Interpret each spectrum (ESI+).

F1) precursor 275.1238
[140.071,18] "C7H10NO2+"
[152.058,16]
[167.082,48] "C8H11N2O2+"
[200.080,86] "C8H12N2O4+•"
[201.087,20]
[211.072,17]
[212.079,15]
[213.088,23] "C9H13N2O4+"
[227.103,40]
[228.073,22]
[229.083,41] "C9H13N2O5+"
[239.103,15] "C11H15N2O4+"
[260.101,194] "C10H16N2O6+•"
[275.124,1000] "C11H19N2O6+ precursor"
Annotation: Likely formula C11H18N2O6 ([M+H]+, ion C11H19N2O6+). Observed at 73 s.

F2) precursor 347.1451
[186.101,68]
[211.108,103] "C10H15N2O3+"
[230.090,21]
[238.095,29]
[254.090,24]
[255.098,155] "C11H15N2O5+"
[270.122,50]
[279.098,25] "C13H15N2O5+"
[282.085,51]
[288.132,34]
[314.112,74]
[317.135,28] "C13H21N2O7+"
[332.122,49]
[347.146,1000] "C14H23N2O8+ precursor"
Annotation: Likely formula C14H22N2O8 ([M+H]+, ion C14H23N2O8+). Class: Carboxylic acids and derivatives. Observed at 96 s.

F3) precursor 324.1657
[74.061,234] "C3H8NO+"
[84.046,221] "C4H6NO+"
[85.030,365] "C4H5O2+"
[87.045,245] "C4H7O2+"
[98.061,248] "C5H8NO+"
[99.045,160] "C5H7O2+"
[116.072,254] "C5H10NO2+"
[130.087,1000] "C6H12NO2+"
[146.082,494] "C6H12NO3+"
[160.097,205] "C7H14NO3+"
[274.130,213] "C12H20NO6+"
[292.140,649] "C12H22NO7+"
[306.156,675] "C13H24NO7+"
[324.167,697] "C13H26NO8+ precursor"
Annotation: Likely formula C13H25NO8 ([M+H]+, ion C13H26NO8+). Class: Organooxygen compounds. Observed at 109 s.

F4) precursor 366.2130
[83.050,407] "C5H7O+"
[84.046,355] "C4H6NO+"
[85.030,432] "C4H5O2+"
[88.077,264] "C4H10NO+"
[99.045,268] "C5H7O2+"
[111.045,365] "C6H7O2+"
[112.077,281] "C6H10NO+"
[126.056,587] "C6H8NO2+"
[128.072,271] "C6H10NO2+"
[138.056,530] "C7H8NO2+"
[170.082,281] "C8H12NO3+"
[174.114,347] "C8H16NO3+"
[188.129,304] "C9H18NO3+"
[366.214,1000] "C16H32NO8+ precursor"
Annotation: The ion is C16H32NO8+. Observed at 114 s.

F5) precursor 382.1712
[60.046,190] "C2H6NO+"
[83.050,82] "C5H7O+"
[84.045,222] "C4H6NO+"
[96.045,145] "C5H6NO+"
[97.029,99] "C5H5O2+"
[98.061,205] "C5H8NO+"
[111.045,103] "C6H7O2+"
[126.056,781] "C6H8NO2+"
[127.040,86] "C6H7O3+"
[138.055,1000] "C7H8NO2+"
[144.066,599] "C6H10NO3+"
[168.066,356] "C8H10NO3+"
[186.077,620] "C8H12NO4+"
[204.087,674] "C8H14NO5+"
Annotation: Likely formula C15H27NO10 ([M+H]+, ion C15H28NO10+). Class: Organooxygen compounds. Observed at 121 s.

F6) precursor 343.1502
[138.056,26] "C7H8NO2+"
[247.108,22]
[251.105,23] "C12H15N2O4+"
[253.119,48] "C12H17N2O4+"
[255.098,78]
[282.122,63] "C13H18N2O5+•"
[283.129,84]
[284.137,26]
[297.109,115] "C13H17N2O6+"
[297.145,106] "C14H21N2O5+"
[310.117,77]
[311.124,34]
[328.128,82] "C14H20N2O7+•"
[343.151,1000] "C15H23N2O7+ precursor"
Annotation: Likely formula C15H22N2O7 ([M+H]+, ion C15H23N2O7+). Class: Carboxylic acids and derivatives. Observed at 122 s.

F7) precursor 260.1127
[122.061,69] "C7H8NO+"
[136.076,73] "C8H10NO+"
[152.071,261] "C8H10NO2+"
[154.087,139] "C8H12NO2+"
[160.098,115] "C7H14NO3+"
[164.071,52] "C9H10NO2+"
[182.082,155] "C9H12NO3+"
[186.077,70] "C8H12NO4+"
[200.093,86] "C9H14NO4+"
[212.093,58] "C10H14NO4+"
[214.108,379] "C10H16NO4+"
[224.093,141] "C11H14NO4+"
[242.103,48] "C11H16NO5+"
[260.114,1000] "C11H18NO6+ precursor"
Annotation: Likely formula C11H17NO6 ([M+H]+, ion C11H18NO6+). Class: Carboxylic acids and derivatives. Observed at 129 s.

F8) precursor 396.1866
[84.045,349] "C4H6NO+"
[98.061,306] "C5H8NO+"
[111.045,247] "C6H7O2+"
[126.056,804] "C6H8NO2+"
[138.055,1000] "C7H8NO2+"
[140.071,240] "C7H10NO2+"
[144.066,303] "C6H10NO3+"
[168.066,420] "C8H10NO3+"
[186.077,320] "C8H12NO4+"
[200.092,286]
[204.087,280]
[218.102,304]
[378.119,218]
[379.110,282]
Annotation: Likely formula C16H29NO10 ([M+H]+, ion C16H30NO10+). Class: Organooxygen compounds. Observed at 164 s.

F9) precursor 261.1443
[61.012,41]
[69.071,32]
[72.082,85]
[84.045,336] "C4H6NO+"
[86.097,1000] "C5H12N+"
[95.086,140]
[102.056,86] "C4H8NO2+"
[130.050,154] "C5H8NO3+"
[132.102,530] "C6H14NO2+"
[162.077,50]
[170.118,47] "C9H16NO2+"
[198.113,163] "C10H16NO3+"
[243.114,55]
[244.118,120]
Annotation: Level 3: C11H20N2O5 | [M+H]+ | gamma-Glutamylleucine or isomer | CC(C)CC(NC(=O)CCC(N)C(=O)O)C(=O)O. Compound class: Carboxylic acids and derivatives. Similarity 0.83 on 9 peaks. Observed at 171 s.

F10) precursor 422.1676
[84.045,428] "C4H6NO+"
[98.061,245] "C5H8NO+"
[99.045,350] "C5H7O2+"
[111.045,267] "C6H7O2+"
[126.056,818] "C6H8NO2+"
[127.040,737] "C6H7O3+"
[138.056,1000] "C7H8NO2+"
[144.066,583] "C6H10NO3+"
[155.035,243] "C7H7O4+"
[168.066,363] "C8H10NO3+"
[186.077,463] "C8H12NO4+"
[187.061,440] "C8H11O5+"
[204.087,269]
[405.127,225]
Annotation: The ion is C17H28NO11+. Class: Organooxygen compounds. Observed at 173 s.

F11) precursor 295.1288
[84.045,84] "C4H6NO+"
[86.097,124] "C5H12N+"
[120.082,160] "C8H10N+"
[127.039,74] "C6H7O3+"
[180.041,80]
[231.114,111] "C13H15N2O2+"
[233.130,79] "C13H17N2O2+"
[234.112,75]
[249.125,96] "C13H17N2O3+"
[251.140,97] "C13H19N2O3+"
[263.103,164]
[277.119,353] "C14H17N2O4+"
[278.100,95]
[295.131,1000] "C14H19N2O5+ precursor"
Annotation: The ion is C14H19N2O5+. Observed at 176 s.

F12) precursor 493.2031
[70.066,32]
[84.045,97] "C4H6NO+"
[96.045,50] "C5H6NO+"
[98.061,83] "C5H8NO+"
[110.061,43] "C6H8NO+"
[126.056,300] "C6H8NO2+"
[128.071,36]
[138.056,1000] "C7H8NO2+"
[139.059,35]
[144.066,221] "C6H10NO3+"
[168.066,323] "C8H10NO3+"
[186.077,273] "C8H12NO4+"
[204.087,371] "C8H14NO5+"
[493.199,56]
Annotation: The ion is C20H33N2O12+. Class: Organooxygen compounds. Observed at 179 s.

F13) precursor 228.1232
[74.025,66] "C2H4NO2+"
[80.051,76] "C5H6N+"
[95.086,171] "C7H11+"
[112.040,37]
[122.097,1000] "C8H12N+"
[123.081,53]
[123.100,49]
[150.092,109] "C9H12NO+"
[154.087,69] "C8H12NO2+"
[168.103,53] "C9H14NO2+"
[182.118,692] "C10H16NO2+"
[183.122,39]
[196.098,50] "C10H14NO3+"
[228.124,378] "C11H18NO4+ precursor"
Annotation: Likely formula C11H17NO4 ([M+H]+, ion C11H18NO4+). Observed at 193 s.
Ranked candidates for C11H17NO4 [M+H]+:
  C=C(C)C1CNC(C(=O)O)C1CC(=O)OC (in silico), p=0.15
  something else, p=0.85

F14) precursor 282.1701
[87.045,22]
[89.061,1000]
[107.071,41] "C4H11O3+"
[133.087,389]
[177.113,66]
[245.130,20]
[263.140,35]
[264.122,47]
[265.120,21]
[282.171,384] "C15H24NO4+ precursor"
Annotation: The ion is C15H24NO4+. Observed at 197 s.

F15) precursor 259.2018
[69.071,222] "C5H9+"
[79.055,53] "C6H7+"
[86.097,48] "C5H12N+"
[96.082,90] "C6H10N+"
[97.066,66] "C6H9O+"
[114.092,997] "C6H12NO+"
[115.095,48]
[129.092,229] "C7H13O2+"
[146.118,599] "C7H16NO2+"
[217.118,47]
[227.176,95] "C12H23N2O2+"
[242.176,1000] "C13H24NO3+"
[243.179,86]
[259.203,976] "C13H27N2O3+ precursor"
Annotation: Likely formula C13H26N2O3 ([M+H]+, ion C13H27N2O3+). Observed at 215 s.
Ranked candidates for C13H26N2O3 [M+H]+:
  methyl 6-(6-aminohexanoylamino)hexanoate, COC(=O)CCCCCNC(=O)CCCCCN (in silico), p=0.14
  something else, p=0.86

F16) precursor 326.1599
[86.097,202] "C5H12N+"
[88.040,230] "C3H6NO2+"
[89.061,824] "C4H9O2+"
[124.076,142] "C7H10NO+"
[133.087,393]
[262.109,171] "C14H16NO4+"
[266.140,321] "C14H20NO4+"
[280.120,137] "C14H18NO5+"
[280.156,286] "C15H22NO4+"
[307.130,188]
[308.115,267]
[308.152,183] "C16H22NO5+"
[309.146,183]
[326.162,1000] "C16H24NO6+ precursor"
Annotation: Likely formula C16H23NO6 ([M+H]+, ion C16H24NO6+). Observed at 219 s.

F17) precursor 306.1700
[88.077,44] "C4H10NO+"
[96.082,95] "C6H10N+"
[228.139,61] "C15H18NO+"
[247.145,41]
[256.134,77] "C16H18NO2+"
[260.166,37] "C16H22NO2+"
[273.123,59]
[274.146,137] "C16H20NO3+"
[275.141,51]
[288.126,38]
[288.160,123] "C17H22NO3+"
[289.119,59]
[289.157,40]
[306.171,1000] "C17H24NO4+ precursor"
Annotation: The ion is C17H24NO4+. Observed at 233 s.

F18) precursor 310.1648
[88.040,452] "C3H6NO2+"
[120.082,89] "C8H10N+"
[132.081,52] "C9H10N+"
[149.097,107] "C10H13O+"
[165.092,107] "C10H13O2+"
[166.086,49]
[191.107,68] "C12H15O2+"
[192.102,113] "C11H14NO2+"
[208.134,72] "C12H18NO2+"
[250.145,179] "C14H20NO3+"
[252.124,133] "C13H18NO4+"
[292.119,61]
[294.134,47]
[310.165,1000] "C16H24NO5+ precursor"
Annotation: The ion is C16H24NO5+. Observed at 235 s.

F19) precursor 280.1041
[113.024,148] "C5H5O3+"
[120.082,165] "C8H10N+"
[136.062,359] "C5H6N5+"
[180.103,91]
[188.057,1000] "C8H6N5O+"
[206.067,142]
[212.129,93]
[220.083,394]
[234.113,67]
[248.075,107]
[261.123,76]
[262.107,85]
[262.144,126]
[280.104,683] "C11H14N5O4+ precursor"
Annotation: Likely formula C11H13N5O4 ([M+H]+, ion C11H14N5O4+). Class: Carboxylic acids and derivatives. Observed at 240 s.
Ranked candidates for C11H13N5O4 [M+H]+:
  COC(=O)CC(Nc1ncnc2nc[nH]c12)C(=O)OC (in silico), p=0.17
  something else, p=0.83

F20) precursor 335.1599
[70.066,48] "C4H8N+"
[86.097,39] "C5H12N+"
[120.082,50] "C8H10N+"
[124.076,46] "C7H10NO+"
[194.118,57] "C11H16NO2+"
[271.107,45]
[275.139,55]
[289.120,38] "C15H17N2O4+"
[303.098,49]
[303.135,234] "C16H19N2O4+"
[317.113,64]
[317.150,101]
[318.137,71] "C17H20NO5+"
[335.161,1000] "C17H23N2O5+ precursor"
Annotation: The ion is C17H23N2O5+. Observed at 245 s.

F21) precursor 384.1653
[70.066,600]
[86.097,415]
[109.066,386] "C7H9O+"
[119.086,398] "C9H11+"
[169.050,800] "C8H9O4+"
[173.097,456] "C12H13O+"
[189.092,414] "C12H13O2+"
[215.107,391]
[306.099,446] "C15H16NO6+"
[320.116,408] "C16H18NO6+"
[366.114,618]
[366.158,502] "C18H24NO7+"
[367.152,440]
[384.166,1000] "C18H26NO8+ precursor"
Annotation: The ion is C18H26NO8+. Observed at 247 s.

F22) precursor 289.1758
[69.071,49] "C5H9+"
[84.045,333] "C4H6NO+"
[86.097,1000] "C5H12N+"
[87.101,36]
[99.045,48] "C5H7O2+"
[116.071,43] "C5H10NO2+"
[144.066,142] "C6H10NO3+"
[146.118,586] "C7H16NO2+"
[147.122,29]
[184.134,37]
[212.129,81] "C11H18NO3+"
[257.129,162]
[272.093,29]
[272.150,79]
Annotation: Likely formula C13H24N2O5 ([M+H]+, ion C13H25N2O5+). Class: Carboxylic acids and derivatives. Observed at 247 s.
Ranked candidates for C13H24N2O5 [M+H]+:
  COC(=O)C(N)CCC(=O)NC(CC(C)C)C(=O)OC (in silico), p=0.13
  something else, p=0.87

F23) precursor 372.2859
[69.071,73] "C5H9+"
[70.066,70] "C4H8N+"
[72.082,99] "C4H10N+"
[86.097,142] "C5H12N+"
[96.082,104] "C6H10N+"
[114.092,542] "C6H12NO+"
[129.092,81] "C7H13O2+"
[146.118,216] "C7H16NO2+"
[209.165,65] "C12H21N2O+"
[227.176,144] "C12H23N2O2+"
[242.176,479] "C13H24NO3+"
[259.203,332] "C13H27N2O3+"
[355.261,146] "C19H35N2O4+"
[372.288,1000] "C19H38N3O4+ precursor"
Annotation: Likely formula C19H37N3O4 ([M+H]+, ion C19H38N3O4+). Observed at 253 s.

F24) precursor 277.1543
[70.066,186] "C4H8N+"
[86.097,126] "C5H12N+"
[120.082,443] "C8H10N+"
[130.087,1000] "C6H12NO2+"
[131.091,37]
[164.074,81]
[190.123,41] "C12H16NO+"
[232.134,138] "C14H18NO2+"
[245.094,38]
[245.129,62] "C14H17N2O2+"
[246.113,47] "C14H16NO3+"
[259.146,34]
[260.129,52] "C15H18NO3+"
[277.156,443] "C15H21N2O3+ precursor"
Annotation: Likely formula C15H20N2O3 ([M+H]+, ion C15H21N2O3+). Class: Carboxylic acids and derivatives. Observed at 263 s.

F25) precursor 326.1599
[74.025,328] "C2H4NO2+"
[95.086,492] "C7H11+"
[119.086,171] "C9H11+"
[161.097,258] "C11H13O+"
[175.112,292] "C12H15O+"
[193.123,190] "C12H17O2+"
[202.123,182] "C13H16NO+"
[203.107,263] "C13H15O2+"
[248.130,275] "C14H18NO3+"
[266.141,192] "C14H20NO4+"
[280.155,561] "C15H22NO4+"
[308.115,169]
[308.151,162] "C16H22NO5+"
[326.162,1000] "C16H24NO6+ precursor"
Annotation: Likely formula C16H23NO6 ([M+H]+, ion C16H24NO6+). Class: Carboxylic acids and derivatives. Observed at 267 s.
Ranked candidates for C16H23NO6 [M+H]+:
  COC(=O)C(C)C=CC=C(C)C1CNC(C(=O)O)C1CC(=O)O (in silico), p=0.08
  CC(=CC=CC(C)(C)C(=O)O)C1CNC(C(=O)O)C1CC(=O)O, p=0.04
  COC(=O)C1NCC(C(C)=CC=CC(C)C(=O)O)C1CC(=O)O (in silico), p=0.03
  COC(=O)CC1C(C(C)=CC=CC(C)C(=O)O)CNC1C(=O)O (in silico), p=0.03
  something else, p=0.82

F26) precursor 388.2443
[72.082,483] "C4H10N+"
[84.045,221] "C4H6NO+"
[86.097,952] "C5H12N+"
[95.050,56] "C6H7O+"
[116.071,363] "C5H10NO2+"
[144.066,411] "C6H10NO3+"
[158.082,84] "C7H12NO3+"
[159.066,63] "C7H11O4+"
[176.092,1000] "C7H14NO4+"
[177.094,69]
[185.166,478] "C10H21N2O+"
[213.160,97] "C11H21N2O2+"
[229.156,97] "C11H21N2O3+"
[257.151,57] "C12H21N2O4+"
Annotation: Likely formula C18H33N3O6 ([M+H]+, ion C18H34N3O6+). Class: Polypeptides. Observed at 267 s.

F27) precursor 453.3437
[96.082,232] "C6H10N+"
[113.108,132] "C6H13N2+"
[114.092,678] "C6H12NO+"
[209.166,617] "C12H21N2O+"
[226.192,198] "C12H24N3O+"
[227.176,98] "C12H23N2O2+"
[228.160,174] "C12H22NO3+"
[322.250,501]
[323.255,59]
[339.277,58]
[340.259,77]
[435.335,699] "C24H43N4O3+"
[436.337,128]
[453.345,1000] "C24H45N4O4+ precursor"
Annotation: The ion is C24H45N4O4+. Class: Lactams. Observed at 270 s.

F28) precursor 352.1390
[119.086,362] "C9H11+"
[124.076,402] "C7H10NO+"
[164.071,562] "C9H10NO2+"
[173.097,434] "C12H13O+"
[201.092,418] "C13H13O2+"
[274.109,446] "C15H16NO4+"
[306.136,428] "C16H20NO5+"
[319.131,649]
[320.116,394]
[321.146,399]
[333.144,426]
[334.131,781] "C17H20NO6+"
[335.120,420]
[352.141,1000] "C17H22NO7+ precursor"
Annotation: The ion is C17H22NO7+. Observed at 271 s.

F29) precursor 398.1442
[59.050,649] "C3H7O+"
[95.050,469] "C6H7O+"
[117.055,1000] "C5H9O3+"
[173.097,522] "C12H13O+"
[201.092,508] "C13H13O2+"
[203.107,469]
[213.092,499] "C14H13O2+"
[215.107,475]
[229.086,503]
[231.101,515]
[320.115,505] "C16H18NO6+"
[348.109,492] "C17H18NO7+"
[366.115,496]
[380.130,807]
Annotation: The ion is C18H24NO9+. Observed at 274 s.

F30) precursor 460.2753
[59.050,259] "C3H7O+"
[70.066,37]
[72.082,35]
[86.097,95]
[87.045,58] "C4H7O2+"
[89.061,449] "C4H9O2+"
[95.050,35]
[109.066,36]
[117.055,1000] "C5H9O3+"
[121.065,29]
[125.061,31]
[133.087,273]
[161.082,96] "C7H13O4+"
[177.113,77] "C8H17O4+"
Annotation: Likely formula C19H38O11 ([M+NH4]+, ion C19H42NO11+). Observed at 282 s.
Ranked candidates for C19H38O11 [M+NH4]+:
  COC(=O)COCCOCCOCCOCCOCCOCCOCCOCCO, p=0.07
  O=C(O)CCOCCOCCOCCOCCOCCOCCOCCOCCO, p=0.05
  something else, p=0.88

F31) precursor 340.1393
[88.040,1000] "C3H6NO2+"
[89.061,272] "C4H9O2+"
[95.086,479] "C7H11+"
[102.056,209] "C4H8NO2+"
[119.086,217] "C9H11+"
[161.097,223] "C11H13O+"
[175.112,209] "C12H15O+"
[191.107,225] "C12H15O2+"
[202.123,284] "C13H16NO+"
[203.107,258] "C13H15O2+"
[248.130,221] "C14H18NO3+"
[262.109,234] "C14H16NO4+"
[280.155,826]
[322.131,294] "C16H20NO6+"
Annotation: Likely formula C16H21NO7 ([M+H]+, ion C16H22NO7+). Observed at 285 s.

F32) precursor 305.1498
[95.086,229] "C7H11+"
[98.061,672] "C5H8NO+"
[98.097,80] "C6H12N+"
[99.045,253] "C5H7O2+"
[107.050,114] "C7H7O+"
[115.040,112] "C5H7O3+"
[123.081,100]
[140.107,124] "C8H14NO+"
[172.134,243]
[245.130,292] "C14H17N2O2+"
[273.124,113]
[287.136,89]
[288.125,88] "C16H18NO4+"
[305.150,1000] "C16H21N2O4+ precursor"
Annotation: The ion is C16H21N2O4+. Observed at 285 s.

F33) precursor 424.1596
[83.050,500] "C5H7O+"
[95.050,540] "C6H7O+"
[109.066,564] "C7H9O+"
[120.082,1000]
[173.097,538] "C12H13O+"
[180.103,641] "C10H14NO2+"
[185.097,516] "C13H13O+"
[213.092,498] "C14H13O2+"
[215.107,508]
[227.107,631]
[239.108,501] "C16H15O2+"
[243.102,521]
[245.116,499]
[406.148,677]
Annotation: The ion is C20H26NO9+. Observed at 292 s.

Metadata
Listed for the study as a whole: Synechococcus, environmental samples
Instrument: Q Exactive
Sample metadata: method: Pos mode, MS2
Project: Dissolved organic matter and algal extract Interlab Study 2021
